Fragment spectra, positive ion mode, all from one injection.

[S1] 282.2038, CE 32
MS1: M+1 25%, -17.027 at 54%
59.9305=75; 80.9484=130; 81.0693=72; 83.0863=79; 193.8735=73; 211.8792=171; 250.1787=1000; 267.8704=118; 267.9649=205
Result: Not annotated. Retention time: 1009 s.

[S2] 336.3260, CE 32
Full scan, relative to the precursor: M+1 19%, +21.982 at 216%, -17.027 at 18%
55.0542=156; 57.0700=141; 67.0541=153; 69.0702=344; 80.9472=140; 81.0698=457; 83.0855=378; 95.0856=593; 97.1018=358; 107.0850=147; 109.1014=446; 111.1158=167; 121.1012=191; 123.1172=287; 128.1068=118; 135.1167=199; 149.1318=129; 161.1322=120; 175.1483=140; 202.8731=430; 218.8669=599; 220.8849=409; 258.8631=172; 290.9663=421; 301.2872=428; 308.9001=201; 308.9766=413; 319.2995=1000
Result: Composition C22H42NO+; not identified further. (p = 0.99). Retention time: 1010 s.
Fragment ions: 55.0542 C4H7+; 57.0700 C4H9+; 67.0541 C5H7+; 69.0702 C5H9+; 81.0698 C6H9+; 83.0855 C6H11+; 95.0856 C7H11+; 97.1018 C7H13+; 107.0850 C8H11+; 109.1014 C8H13+; 121.1012 C9H13+; 123.1172 C9H15+; 128.1068 C7H14NO+; 135.1167 C10H15+; 149.1318 C11H17+; 161.1322 C12H17+; 175.1483 C13H19+; 319.2995 C22H39O+

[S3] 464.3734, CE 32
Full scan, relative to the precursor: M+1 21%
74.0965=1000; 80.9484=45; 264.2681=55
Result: Tentative composition C28H50NO4+. (p = 0.76). Retention time: 1013 s.
Fragment ions: 74.0965 C4H12N+; 264.2681 C18H34N+

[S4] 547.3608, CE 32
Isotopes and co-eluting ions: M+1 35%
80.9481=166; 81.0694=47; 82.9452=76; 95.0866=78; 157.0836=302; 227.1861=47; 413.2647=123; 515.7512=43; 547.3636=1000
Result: Unassigned. Retention time: 1014 s.

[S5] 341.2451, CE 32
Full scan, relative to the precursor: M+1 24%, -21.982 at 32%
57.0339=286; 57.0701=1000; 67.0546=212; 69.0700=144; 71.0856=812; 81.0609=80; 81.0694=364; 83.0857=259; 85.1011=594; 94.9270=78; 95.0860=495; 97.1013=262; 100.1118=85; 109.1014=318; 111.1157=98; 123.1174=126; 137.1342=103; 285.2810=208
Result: Composition C21H34NaO2+; not identified further. This ion alone may not settle the call. (p = 0.94). Retention time: 1014 s.
Fragment ions: 57.0339 C3H5O+; 57.0701 C4H9+; 67.0546 C5H7+; 69.0700 C5H9+; 71.0856 C5H11+; 81.0694 C6H9+; 83.0857 C6H11+; 85.1011 C6H13+; 95.0860 C7H11+; 97.1013 C7H13+; 109.1014 C8H13+; 123.1174 C9H15+

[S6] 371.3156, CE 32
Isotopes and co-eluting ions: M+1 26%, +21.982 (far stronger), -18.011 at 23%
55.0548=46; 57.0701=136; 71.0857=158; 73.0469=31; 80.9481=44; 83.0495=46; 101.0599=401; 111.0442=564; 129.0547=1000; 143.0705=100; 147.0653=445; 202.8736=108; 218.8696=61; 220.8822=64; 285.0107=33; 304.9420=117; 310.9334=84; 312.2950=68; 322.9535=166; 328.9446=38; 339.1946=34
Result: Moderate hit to Di(2-ethylhexyl) adipate, O(CC(CC)CCCC)C(=O)CCCCC(=O)OCC(CC)CCCC; C22H42O4 as [M+H]+. The formula is firmer than the structure. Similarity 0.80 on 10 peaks. Retention time: 1014 s.
Fragment ions: 55.0548 C4H7+; 57.0701 C4H9+; 71.0857 C5H11+; 83.0495 C5H7O+; 101.0599 C5H9O2+; 111.0442 C6H7O2+; 129.0547 C6H9O3+; 147.0653 C6H11O4+

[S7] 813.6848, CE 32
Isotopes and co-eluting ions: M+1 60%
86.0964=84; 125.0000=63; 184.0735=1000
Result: [M+H]+ of SM 42:2;O2, C47H93N2O6P (rule-based lipid annotation). Retention time: 1017 s.
Fragment ions: 86.0964 C5H12N+; 125.0000 C2H6O4P+; 184.0735 C5H15NO4P+

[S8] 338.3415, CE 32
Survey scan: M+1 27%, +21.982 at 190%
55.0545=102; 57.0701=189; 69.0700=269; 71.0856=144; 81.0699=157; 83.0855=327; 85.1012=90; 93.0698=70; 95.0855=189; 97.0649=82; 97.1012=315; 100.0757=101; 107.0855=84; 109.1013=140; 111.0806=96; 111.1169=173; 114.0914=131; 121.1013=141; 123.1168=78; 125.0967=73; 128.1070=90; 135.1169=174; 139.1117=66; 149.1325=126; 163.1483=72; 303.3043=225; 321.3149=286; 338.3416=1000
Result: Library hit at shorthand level: FA 22:1 amide | C22H43NO | [M+H]+. Retention time: 1024 s.
Fragment ions: 55.0545 C4H7+; 57.0701 C4H9+; 69.0700 C5H9+; 71.0856 C5H11+; 81.0699 C6H9+; 83.0855 C6H11+; 85.1012 C6H13+; 93.0698 C7H9+; 95.0855 C7H11+; 97.0649 C6H9O+; 97.1012 C7H13+; 100.0757 C5H10NO+; 107.0855 C8H11+; 109.1013 C8H13+; 111.0806 C7H11O+; 111.1169 C8H15+; 114.0914 C6H12NO+; 121.1013 C9H13+; 123.1168 C9H15+; 125.0967 C8H13O+; 128.1070 C7H14NO+; 135.1169 C10H15+; 139.1117 C9H15O+; 149.1325 C11H17+; 163.1483 C12H19+; 303.3043 C22H39+; 321.3149 C22H41O+; 338.3416 C22H44NO+ (precursor)

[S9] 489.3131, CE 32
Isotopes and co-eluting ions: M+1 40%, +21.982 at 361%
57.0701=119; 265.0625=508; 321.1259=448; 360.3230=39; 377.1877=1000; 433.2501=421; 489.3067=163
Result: C29H46O4P+; most likely C29H45O4P as [M+H]+. No structure assigned. (p = 0.95). Retention time: 1024 s.
Chance of each structure for C29H45O4P [M+H]+: bis(2,4-ditert-butylphenyl) methyl phosphate, COP(=O)(Oc1ccc(C(C)(C)C)cc1C(C)(C)C)Oc1ccc(C(C)(C)C)cc1C(C)(C)C: 0.30; Cc1cc(C(C)(C)C)c(OP(=O)(O)Oc2ccc(C(C)(C)C)cc2C(C)(C)C)c(C(C)(C)C)c1 (in silico): 0.08; not listed: 0.62
Fragment ions: 57.0701 C4H9+; 265.0625 C13H14O4P+; 321.1259 C17H22O4P+; 377.1877 C21H30O4P+; 433.2501 C25H38O4P+

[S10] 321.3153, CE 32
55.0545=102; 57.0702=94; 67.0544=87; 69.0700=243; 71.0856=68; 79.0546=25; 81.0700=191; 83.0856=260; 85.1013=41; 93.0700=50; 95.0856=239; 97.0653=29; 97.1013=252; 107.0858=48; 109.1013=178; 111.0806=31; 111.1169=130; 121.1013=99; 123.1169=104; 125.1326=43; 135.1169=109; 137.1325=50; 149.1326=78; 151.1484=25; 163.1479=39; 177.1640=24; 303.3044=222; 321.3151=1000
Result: Composition C22H41O+; not identified further. Class: Fatty Acyls. Possibly formed in the source. (p = 1.00). Retention time: 1024 s.
Fragment ions: 55.0545 C4H7+; 57.0702 C4H9+; 67.0544 C5H7+; 69.0700 C5H9+; 71.0856 C5H11+; 79.0546 C6H7+; 81.0700 C6H9+; 83.0856 C6H11+; 85.1013 C6H13+; 93.0700 C7H9+; 95.0856 C7H11+; 97.0653 C6H9O+; 97.1013 C7H13+; 107.0858 C8H11+; 109.1013 C8H13+; 111.0806 C7H11O+; 111.1169 C8H15+; 121.1013 C9H13+; 123.1169 C9H15+; 125.1326 C9H17+; 135.1169 C10H15+; 137.1325 C10H17+; 149.1326 C11H17+; 151.1484 C11H19+; 163.1479 C12H19+; 177.1640 C13H21+; 303.3044 C22H39+; 321.3151 C22H41O+ (precursor)

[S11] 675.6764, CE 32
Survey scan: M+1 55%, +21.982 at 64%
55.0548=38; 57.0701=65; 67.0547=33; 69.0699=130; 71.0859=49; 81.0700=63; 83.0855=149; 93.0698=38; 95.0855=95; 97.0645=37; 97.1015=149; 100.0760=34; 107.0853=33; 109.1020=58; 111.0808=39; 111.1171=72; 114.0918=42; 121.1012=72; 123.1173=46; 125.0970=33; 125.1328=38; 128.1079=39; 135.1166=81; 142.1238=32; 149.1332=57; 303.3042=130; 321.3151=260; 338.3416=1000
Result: Composition C44H87N2O2+; not identified further. (p = 0.99). Retention time: 1025 s.
Fragment ions: 57.0701 C4H9+; 69.0699 C5H9+; 71.0859 C5H11+; 81.0700 C6H9+; 83.0855 C6H11+; 95.0855 C7H11+; 97.1015 C7H13+; 109.1020 C8H13+; 111.1171 C8H15+; 114.0918 C6H12NO+; 121.1012 C9H13+; 123.1173 C9H15+; 135.1166 C10H15+; 149.1332 C11H17+; 303.3042 C22H39+; 321.3151 C22H41O+; 338.3416 C22H44NO+

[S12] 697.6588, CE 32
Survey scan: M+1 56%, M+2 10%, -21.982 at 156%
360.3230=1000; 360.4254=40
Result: Composition C44H86N2NaO2+; not identified further. This ion alone may not settle the call. (p = 0.97). Retention time: 1025 s.
Fragment ions: 360.3230 C22H43NNaO+

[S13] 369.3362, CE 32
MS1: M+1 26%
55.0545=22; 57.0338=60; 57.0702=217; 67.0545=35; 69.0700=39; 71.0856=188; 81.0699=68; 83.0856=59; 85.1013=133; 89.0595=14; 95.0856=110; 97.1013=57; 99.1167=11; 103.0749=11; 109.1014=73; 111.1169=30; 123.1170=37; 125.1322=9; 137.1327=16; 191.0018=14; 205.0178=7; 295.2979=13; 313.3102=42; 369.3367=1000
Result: Composition C23H45O3+; not identified further. (p = 1.00). Retention time: 1025 s.
Fragment ions: 55.0545 C4H7+; 57.0338 C3H5O+; 57.0702 C4H9+; 67.0545 C5H7+; 69.0700 C5H9+; 71.0856 C5H11+; 81.0699 C6H9+; 83.0856 C6H11+; 85.1013 C6H13+; 95.0856 C7H11+; 97.1013 C7H13+; 99.1167 C7H15+; 103.0749 C5H11O2+; 109.1014 C8H13+; 111.1169 C8H15+; 123.1170 C9H15+; 125.1322 C9H17+; 137.1327 C10H17+; 313.3102 C20H41O2+; 369.3367 C23H45O3+ (precursor)

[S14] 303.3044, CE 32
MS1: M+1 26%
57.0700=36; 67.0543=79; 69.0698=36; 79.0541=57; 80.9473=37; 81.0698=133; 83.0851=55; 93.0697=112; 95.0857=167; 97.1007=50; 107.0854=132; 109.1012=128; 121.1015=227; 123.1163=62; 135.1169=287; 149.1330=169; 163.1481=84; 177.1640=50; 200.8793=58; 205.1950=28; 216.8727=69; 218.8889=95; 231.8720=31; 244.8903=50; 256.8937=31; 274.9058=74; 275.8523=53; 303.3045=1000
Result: Composition C22H39+; not identified further. (p = 0.98). Retention time: 1026 s.
Chance of each structure for C22H40O [M+H-H2O]+: 2-ethyl-3-[(2Z,5Z)-octadeca-2,5-dienyl]oxirane, CCCCCCCCCCCCC=CCC=CCC1OC1CC: 0.05; CCC=CCC=CCC=CC(O)CCCCCCCCCCC (in silico): 0.03; 2-dodecyl-3-[(2Z,5Z)-octa-2,5-dienyl]oxirane, CCC=CCC=CCC1OC1CCCCCCCCCCCC: 0.03; not listed: 0.89
Fragment ions: 57.0700 C4H9+; 67.0543 C5H7+; 69.0698 C5H9+; 79.0541 C6H7+; 81.0698 C6H9+; 83.0851 C6H11+; 93.0697 C7H9+; 95.0857 C7H11+; 97.1007 C7H13+; 107.0854 C8H11+; 109.1012 C8H13+; 121.1015 C9H13+; 123.1163 C9H15+; 135.1169 C10H15+; 149.1330 C11H17+; 163.1481 C12H19+; 177.1640 C13H21+; 205.1950 C15H25+; 303.3045 C22H39+ (precursor)

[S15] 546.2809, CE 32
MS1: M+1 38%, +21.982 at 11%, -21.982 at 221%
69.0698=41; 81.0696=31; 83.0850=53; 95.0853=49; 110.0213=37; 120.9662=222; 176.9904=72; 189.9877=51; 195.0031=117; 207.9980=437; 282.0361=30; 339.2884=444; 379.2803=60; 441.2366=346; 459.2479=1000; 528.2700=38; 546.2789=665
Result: [M+Na]+ of LPS 18:1, C24H46NO9P. (p = 0.97). Retention time: 1027 s.
Fragment ions: 69.0698 C5H9+; 83.0850 C6H11+; 95.0853 C7H11+; 189.9877 C3H6NNaO5P+; 195.0031 C3H9NaO6P+; 207.9980 C3H8NNaO6P+; 459.2479 C21H41NaO7P+; 546.2789 C24H46NNaO9P+ (precursor)

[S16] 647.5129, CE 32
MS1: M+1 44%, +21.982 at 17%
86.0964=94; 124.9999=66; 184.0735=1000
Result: Fragments are those of a sphingomyelin. Mass fits SM 30:1;O2, C35H71N2O6P, as [M+H]+. Retention time: 1027 s.
Fragment ions: 86.0964 C5H12N+; 124.9999 C2H6O4P+; 184.0735 C5H15NO4P+

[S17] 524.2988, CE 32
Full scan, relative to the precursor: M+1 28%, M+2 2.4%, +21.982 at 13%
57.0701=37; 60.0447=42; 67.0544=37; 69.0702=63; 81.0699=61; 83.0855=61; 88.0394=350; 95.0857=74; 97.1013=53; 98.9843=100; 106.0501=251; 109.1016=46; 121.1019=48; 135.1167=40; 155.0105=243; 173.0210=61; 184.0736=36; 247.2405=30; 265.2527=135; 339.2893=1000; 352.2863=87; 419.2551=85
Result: Tentative: LPS 18:1 (C24H46NO9P, [M+H]+). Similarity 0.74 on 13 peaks. Retention time: 1028 s.
Fragment ions: 81.0699 C6H9+; 88.0394 C3H6NO2+; 98.9843 H4O4P+; 106.0501 C3H8NO3+; 109.1016 C8H13+; 121.1019 C9H13+; 155.0105 C3H8O5P+; 173.0210 C3H10O6P+; 265.2527 C18H33O+; 339.2893 C21H39O3+; 352.2863 C21H38NO3+

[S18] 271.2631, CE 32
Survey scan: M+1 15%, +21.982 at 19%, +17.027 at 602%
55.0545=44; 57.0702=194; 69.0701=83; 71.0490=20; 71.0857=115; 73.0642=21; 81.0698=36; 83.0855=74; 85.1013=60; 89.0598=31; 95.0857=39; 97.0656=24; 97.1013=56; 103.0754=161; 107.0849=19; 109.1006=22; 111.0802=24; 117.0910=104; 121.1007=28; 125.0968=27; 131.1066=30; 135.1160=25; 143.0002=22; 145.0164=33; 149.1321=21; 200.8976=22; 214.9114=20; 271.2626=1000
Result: C17H35O2+; most likely C17H34O2 as [M+H]+. No structure assigned. (p = 0.98). Retention time: 1028 s.
Chance of each structure for C17H34O2 [M+H]+: Methyl hexadecanoate, CCCCCCCCCCCCCCCC(=O)OC: 0.38; not listed: 0.62
Fragment ions: 55.0545 C4H7+; 57.0702 C4H9+; 69.0701 C5H9+; 71.0490 C4H7O+; 71.0857 C5H11+; 73.0642 C4H9O+; 81.0698 C6H9+; 83.0855 C6H11+; 85.1013 C6H13+; 95.0857 C7H11+; 97.0656 C6H9O+; 97.1013 C7H13+; 103.0754 C5H11O2+; 107.0849 C8H11+; 109.1006 C8H13+; 111.0802 C7H11O+; 117.0910 C6H13O2+; 121.1007 C9H13+; 125.0968 C8H13O+; 131.1066 C7H15O2+; 135.1160 C10H15+; 149.1321 C11H17+; 271.2626 C17H35O2+ (precursor)

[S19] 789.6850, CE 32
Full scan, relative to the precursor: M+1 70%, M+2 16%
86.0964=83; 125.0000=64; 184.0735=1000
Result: Lipid: SM 40:0;O2 (C45H93N2O6P, [M+H]+). Retention time: 1029 s.
Fragment ions: 86.0964 C5H12N+; 125.0000 C2H6O4P+; 184.0735 C5H15NO4P+

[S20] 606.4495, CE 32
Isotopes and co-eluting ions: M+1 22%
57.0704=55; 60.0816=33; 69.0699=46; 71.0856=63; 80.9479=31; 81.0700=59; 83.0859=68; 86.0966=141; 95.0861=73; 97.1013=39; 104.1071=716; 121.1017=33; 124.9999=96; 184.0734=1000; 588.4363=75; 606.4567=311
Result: Lipid: LPC 24:1 (C32H64NO7P, [M+H]+). Retention time: 1030 s.
Fragment ions: 57.0704 C4H9+; 69.0699 C5H9+; 71.0856 C5H11+; 81.0700 C6H9+; 83.0859 C6H11+; 86.0966 C5H12N+; 95.0861 C7H11+; 104.1071 C5H14NO+; 124.9999 C2H6O4P+; 184.0734 C5H15NO4P+; 606.4567 C32H65NO7P+ (precursor)

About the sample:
Sample origin: Homo sapiens
MS platform: Thermo Q Exactive HF-X Orbitrap
Run details: clinical group: low semen quality; birth outcome: Not-live birth; material: seminal plasma; seminal quality: LSQ
Data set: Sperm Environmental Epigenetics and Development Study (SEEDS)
